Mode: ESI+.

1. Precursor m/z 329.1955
81.070;21 (C6H9+)
83.049;13 (C5H7O+)
93.070;17 (C7H9+)
95.049;14 (C6H7O+)
95.086;20 (C7H11+)
97.065;17 (C6H9O+)
99.044;19 (C5H7O2+)
101.060;17 (C5H9O2+)
107.086;26 (C8H11+)
109.101;18 (C8H13+)
111.081;26 (C7H11O+)
121.101;19
123.080;17
125.096;39
135.080;15 (C9H11O+)
137.060;14 (C8H9O2+)
137.096;48 (C9H13O+)
139.075;37 (C8H11O2+)
139.112;15 (C9H15O+)
147.117;15 (C11H15+)
149.096;72 (C10H13O+)
153.091;21 (C9H13O2+)
155.107;18 (C9H15O2+)
163.112;12 (C11H15O+)
167.107;100 (C10H15O2+)
172.133;13
183.102;15 (C10H15O3+)
185.117;12 (C10H17O3+)
195.102;49 (C11H15O3+)
233.154;13 (C15H21O2+ (C2H8O4 lost))
263.164;23 (C16H23O3+ (CH6O3 lost))
275.164;33 (C17H23O3+ (3 H2O lost))
281.174;25 (C16H25O4+ (CH4O2 lost))
293.174;68 (C17H25O4+ (2 H2O lost))
311.184;18 (C17H27O5+ (H2O lost))
329.193;23 (C17H29O6+ (precursor))
ID: Composition C17H29O6+; not identified further. It comes off at 2.9 min.

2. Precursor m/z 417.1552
86.097;4
145.065;4 (C10H9O+)
167.070;100 (C9H11O3+)
168.074;3
173.060;21 (C11H9O2+)
180.102;4
181.050;20 (C9H9O4+)
205.086;5 (C12H13O3+)
233.081;9 (C13H13O4+)
235.097;5 (C13H15O4+)
387.144;11 (C21H23O7+ (CH2O lost))
417.154;20 (C22H25O8+ (precursor))
ID: Composition C22H25O8+; not identified further. It comes off at 2.8 min.

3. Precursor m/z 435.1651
107.049;16 (C7H7O+)
127.039;4
145.065;5 (C10H9O+)
159.081;4
161.060;4
167.070;89 (C9H11O3+)
168.074;3
173.060;5 (C11H9O2+)
181.050;100 (C9H9O4+)
187.075;10 (C12H11O2+)
189.055;4
191.107;4
195.065;4
201.055;8 (C12H9O3+)
205.086;7 (C12H13O3+)
218.058;4
219.101;5 (C13H15O3+)
221.081;10 (C12H13O4+)
233.081;52 (C13H13O4+)
235.096;6 (C13H15O4+)
245.082;4
251.091;5 (C13H15O5+)
263.092;8 (C14H15O5+)
355.118;4
387.144;6 (C21H23O7+ (CH4O2 lost))
399.144;4 (C22H23O7+ (2 H2O lost))
417.154;19 (C22H25O8+ (H2O lost))
ID: Likely formula C22H26O9 ([M+H]+, ion C22H27O9+). It comes off at 2.9 min.
Ranked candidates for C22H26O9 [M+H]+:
- Ciwujiatone, COc1cc(C(=O)C2COC(c3cc(OC)c(O)c(OC)c3)C2CO)cc(OC)c1O, p=45%
- COc1cc(C2OCC3C2COC3(O)c2cc(OC)c(O)c(OC)c2)cc(OC)c1O (in silico), p=3%
- none of these, p=52%

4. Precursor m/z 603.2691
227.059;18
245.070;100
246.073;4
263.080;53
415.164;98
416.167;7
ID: No confident match or formula. It comes off at 2.8 min.

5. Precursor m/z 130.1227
55.055;2 (C4H7+ (C3H9NO lost))
57.034;1
57.070;9 (C4H9+ (C3H7NO lost))
69.070;3 (C5H9+ (C2H7NO lost))
71.049;3 (C4H7O+ (C3H9N lost))
74.060;14 (C3H8NO+ (C4H8 lost))
77.999;1
83.086;2 (C6H11+ (CH5NO lost))
84.044;1
85.101;5 (C6H13+ (CH3NO lost))
86.006;1
86.060;1 (C4H8NO+ (C3H8 lost))
87.004;29
88.076;35 (C4H10NO+ (C3H6 lost))
91.054;4
95.086;1 (C7H11+ (H2O + NH3 lost))
96.009;4
100.076;1 (C5H10NO+ (C2H6 lost))
102.091;3 (C5H12NO+ (C2H4 lost))
103.054;3
113.964;8
130.123;100 (C7H16NO+ (precursor))
ID: Likely formula C7H15NO ([M+H]+, ion C7H16NO+). It comes off at 2.9 min.
Ranked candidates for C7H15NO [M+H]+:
- Heptanamide, CCCCCCC(N)=O, p=45%
- none of these, p=55%

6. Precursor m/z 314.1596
55.055;13 (C4H7+)
81.070;3
83.086;32 (C6H11+)
93.070;4 (C7H9+)
95.086;6 (C7H11+)
99.044;5 (C5H7O2+)
107.049;4 (C7H7O+)
107.086;4 (C8H11+)
109.065;3
121.101;4
123.080;3
125.060;4
125.096;3
126.091;100 (C7H12NO+)
133.065;3
133.101;5
151.039;5 (C8H7O3+)
173.096;3
173.133;3
196.133;7 (C11H18NO2+)
236.128;16 (C13H18NO3+ (C2H6O3 lost))
245.069;3
250.144;6 (C14H20NO3+ (CH2O2 + H2O lost))
278.138;11 (C15H20NO4+ (2 H2O lost))
296.149;11 (C15H22NO5+ (H2O lost))
314.160;11 (C15H24NO6+ (precursor))
ID: Likely formula C15H23NO6 ([M+H]+, ion C15H24NO6+). It comes off at 2.8 min.

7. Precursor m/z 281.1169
107.049;100 (C7H7O+)
121.065;5 (C8H9O+)
133.065;51 (C9H9O+)
145.065;9 (C10H9O+)
147.080;23 (C10H11O+)
159.081;3
161.060;7 (C10H9O2+)
161.096;10 (C11H13O+)
187.076;12 (C12H11O2+ (C6H6O lost))
187.112;23
239.107;4
263.106;10 (C18H15O2+ (H2O lost))
281.117;39 (C18H17O3+ (precursor))
ID: Composition C18H17O3+; not identified further. It comes off at 2.8 min.

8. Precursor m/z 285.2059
71.049;34 (C4H7O+)
81.070;24 (C6H9+)
85.065;25 (C5H9O+)
93.070;24 (C7H9+)
95.049;22 (C6H7O+)
95.086;29 (C7H11+)
97.065;62 (C6H9O+)
99.044;17 (C5H7O2+)
99.080;23 (C6H11O+)
101.060;30 (C5H9O2+)
107.086;32 (C8H11+)
109.065;19 (C7H9O+)
109.101;33 (C8H13+)
111.080;28 (C7H11O+)
119.086;17 (C9H11+)
121.101;21
123.080;22
125.060;99 (C7H9O2+)
125.096;22
127.075;43 (C7H11O2+)
127.112;60 (C8H15O+)
139.075;24 (C8H11O2+)
145.101;21 (C11H13+)
151.112;28 (C10H15O+)
155.107;34 (C9H15O2+)
163.112;90
165.128;24 (C11H17O+)
169.122;17 (C10H17O2+)
181.122;100 (C11H17O2+)
199.097;27 (C10H15O4+ (C6H14 lost))
209.117;68
245.070;26
249.185;67 (C16H25O2+ (2 H2O lost))
251.128;81
267.196;41 (C16H27O3+ (H2O lost))
269.138;97
ID: Composition C16H29O4+; not identified further. It comes off at 2.8 min.

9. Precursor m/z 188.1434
55.055;5 (C4H7+)
67.055;3
79.054;9 (C6H7+)
81.070;4 (C6H9+)
82.065;11 (C5H8N+)
83.086;8 (C6H11+)
91.054;4 (C7H7+ (C6H11N lost))
94.065;23 (C6H8N+ (C7H10 lost))
97.101;22 (C7H13+ (C6H5N lost))
99.080;3
105.070;7 (C8H9+ (C5H9N lost))
107.086;76 (C8H11+ (C5H7N lost))
108.081;28 (C7H10N+ (C6H8 lost))
109.065;3
119.086;3
123.081;5
125.096;22
131.073;5
131.086;3
132.081;7 (C9H10N+ (C4H8 lost))
135.080;2
143.086;5 (C11H11+ (C2H7N lost))
145.089;8 (C10H11N+•)
146.097;74 (C10H12N+ (C3H6 lost))
147.101;3
147.117;3 (C11H15+ (C2H3N lost))
156.093;14 (C12H12+•)
158.097;7 (C11H12N+ (C2H6 lost))
159.105;7
160.112;7 (C11H14N+ (C2H4 lost))
171.117;20 (C13H15+ (NH3 lost))
172.111;5 (C12H14N+ (CH4 lost))
173.120;21 (C12H15N+•)
186.128;2
188.143;100 (C13H18N+ (precursor))
ID: Composition C13H18N+; not identified further. It comes off at 2.8 min.

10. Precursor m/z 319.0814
71.049;6 (C4H7O+)
93.070;4
99.044;21 (C5H7O2+)
107.049;10 (C7H7O+)
108.052;5
111.044;3
121.101;7
123.044;16 (C7H7O2+)
123.080;3
125.060;3
127.112;3
135.117;3
139.112;4
147.044;20 (C9H7O2+)
163.112;7
165.055;14 (C9H9O3+)
165.091;5
167.034;100 (C8H7O4+)
168.037;4
179.034;3
181.122;5
183.101;5
191.107;4
194.118;13
227.128;6
245.138;10
283.154;9
301.165;6
ID: Likely formula C16H14O7 ([M+H]+, ion C16H15O7+). It comes off at 2.8 min.
Ranked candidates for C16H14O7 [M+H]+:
- O=Cc1c(O)cc(O)c2c1OC(c1ccc(O)c(O)c1)C(O)C2, p=9%
- O=Cc1c(O)cc2c(c1O)CC(O)C(c1ccc(O)c(O)c1)O2, p=8%
- none of these, p=83%

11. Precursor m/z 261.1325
67.055;34 (C5H7+)
71.050;24 (C4H7O+)
73.065;13 (C4H9O+)
79.054;13 (C6H7+)
81.070;37 (C6H9+)
85.065;14 (C5H9O+)
91.054;31 (C7H7+)
93.070;25 (C7H9+)
95.049;32 (C6H7O+)
95.086;22 (C7H11+)
97.065;17 (C6H9O+)
99.044;13 (C5H7O2+)
99.080;17 (C6H11O+)
105.070;19 (C8H9+)
107.086;19 (C8H11+)
109.101;67 (C8H13+)
119.086;26 (C9H11+)
121.101;18
123.117;12 (C9H15+)
127.112;26 (C8H15O+)
133.101;73
137.096;14 (C9H13O+)
143.086;13 (C11H11+)
149.096;21 (C10H13O+)
151.112;34 (C10H15O+)
161.096;44 (C11H13O+)
165.128;13 (C11H17O+ (CH4O5 lost))
179.107;68 (C11H15O2+ (CH6O4 lost))
183.138;25 (C11H19O2+ (CH2O4 lost))
196.170;42
197.117;100 (C11H17O3+ (CH2O2 + H2O lost))
207.138;14
214.180;35
215.128;45 (C11H19O4+ (CH2O2 lost))
225.148;13
261.133;24 (C12H21O6+ (precursor))
ID: Likely formula C12H20O6 ([M+H]+, ion C12H21O6+). It comes off at 2.7 min.

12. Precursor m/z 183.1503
57.070;13 (C4H9+)
71.050;4 (C4H7O+)
72.081;100 (C4H10N+)
81.070;6 (C6H9+)
85.065;4 (C5H9O+ (C5H10N2 lost))
93.070;6 (C7H9+ (C3H10N2O lost))
95.049;14 (C6H7O+ (C4H12N2 lost))
95.086;12 (C7H11+ (C3H8N2O lost))
97.065;7 (C6H9O+ (C4H10N2 lost))
99.044;6
100.076;16 (C5H10NO+ (C5H9N lost))
109.101;7 (C8H13+ (C2H6N2O lost))
113.964;8
119.086;7 (C9H11+ (CH8N2O lost))
123.044;17
123.080;10
125.060;12
131.974;4
137.096;10 (C9H13O+ (CH6N2 lost))
137.133;8
140.047;4
147.080;4
155.070;6
156.139;9 (C9H18NO+ (HCN lost))
165.091;11
ID: Likely formula C10H18N2O ([M+H]+, ion C10H19N2O+). It comes off at 2.9 min.

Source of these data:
Species: Homo sapiens
Mass spectrometer: Q Exactive
Study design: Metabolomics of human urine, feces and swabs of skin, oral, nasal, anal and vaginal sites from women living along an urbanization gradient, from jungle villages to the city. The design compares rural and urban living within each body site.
Material: feces
Clinical group: healthy
Extract: ethanol-water (9:1)
Method: C18 positive ESI, Q Exactive
Project: Amerindians UrbanizationGradient
MassIVE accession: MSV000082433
